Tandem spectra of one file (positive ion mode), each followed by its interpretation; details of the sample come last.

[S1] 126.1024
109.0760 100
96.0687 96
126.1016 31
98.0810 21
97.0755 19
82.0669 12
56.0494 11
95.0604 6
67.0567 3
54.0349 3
[M+H]+, C6H11N3, NCCc1cncn1C, 3-methylhistamine [level 2]. RT 2513 s.
Fragment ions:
- 126.1016 C6H12N3+ (precursor)
- 109.0760 C6H9N2+ (loss of NH3)
- 97.0755 C5H9N2+ (loss of CH3N)
- 95.0604 C5H7N2+ (loss of CH5N)
- 56.0494 C3H6N+ (loss of C3H6N2)
- 54.0349 C3H4N+ (loss of C3H8N2)

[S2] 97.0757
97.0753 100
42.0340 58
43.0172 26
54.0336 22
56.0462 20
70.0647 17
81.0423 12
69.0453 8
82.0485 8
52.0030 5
Composition C5H9N2+; not identified further. Confidence 1.00. RT 2513 s.
Fragment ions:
- 97.0753 C5H9N2+ (precursor)
- 70.0647 C4H8N+ (loss of HCN)
- 69.0453 C3H5N2+ (loss of C2H4)
- 54.0336 C3H4N+ (loss of C2H5N)
- 42.0340 C2H4N+ (loss of C3H5N)

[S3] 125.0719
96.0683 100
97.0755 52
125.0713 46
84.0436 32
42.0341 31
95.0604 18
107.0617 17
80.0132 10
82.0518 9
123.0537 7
Composition C6H9N2O+; not identified further. Confidence 0.90. RT 2517 s.
Fragment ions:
- 125.0713 C6H9N2O+ (precursor)
- 97.0755 C5H9N2+ (loss of CO)
- 95.0604 C5H7N2+ (loss of CH2O)
- 84.0436 C4H6NO+ (loss of C2H3N)
- 80.0132 C4H2NO+ (loss of C2H7N)
- 42.0341 C2H4N+ (loss of C4H5NO)

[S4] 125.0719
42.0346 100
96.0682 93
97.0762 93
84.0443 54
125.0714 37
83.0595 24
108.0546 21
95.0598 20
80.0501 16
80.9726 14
Composition C6H9N2O+; not identified further. Confidence 0.90. RT 2520 s.
Fragment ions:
- 125.0714 C6H9N2O+ (precursor)
- 97.0762 C5H9N2+ (loss of CO)
- 95.0598 C5H7N2+ (loss of CH2O)
- 84.0443 C4H6NO+ (loss of C2H3N)
- 83.0595 C4H7N2+ (loss of C2H2O)
- 80.0501 C5H6N+ (loss of CH3NO)
- 42.0346 C2H4N+ (loss of C4H5NO)

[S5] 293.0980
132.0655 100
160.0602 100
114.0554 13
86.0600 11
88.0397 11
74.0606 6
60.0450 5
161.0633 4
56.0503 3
Putatively EDTA (C10H16N2O8, [M+H]+): O=C(O)CN(CCN(CC(=O)O)CC(=O)O)CC(=O)O. RT 2520 s.
Fragment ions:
- 160.0602 C6H10NO4+ from *CCN(CC(=O)O)CC(=O)O
- 132.0655 C5H10NO3+ (loss of C5H7NO5)
- 114.0554 C5H8NO2+ (loss of C5H9NO6)
- 88.0397 C3H6NO2+
- 86.0600 C4H8NO+
- 74.0606 C3H8NO+
- 60.0450 C2H6NO+
- 56.0503 C3H6N+

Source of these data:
Organism or sample type: Homo sapiens
MS platform: 6545 Q-TOF LC/MS
This injection: dose: 15 uL injection
Title: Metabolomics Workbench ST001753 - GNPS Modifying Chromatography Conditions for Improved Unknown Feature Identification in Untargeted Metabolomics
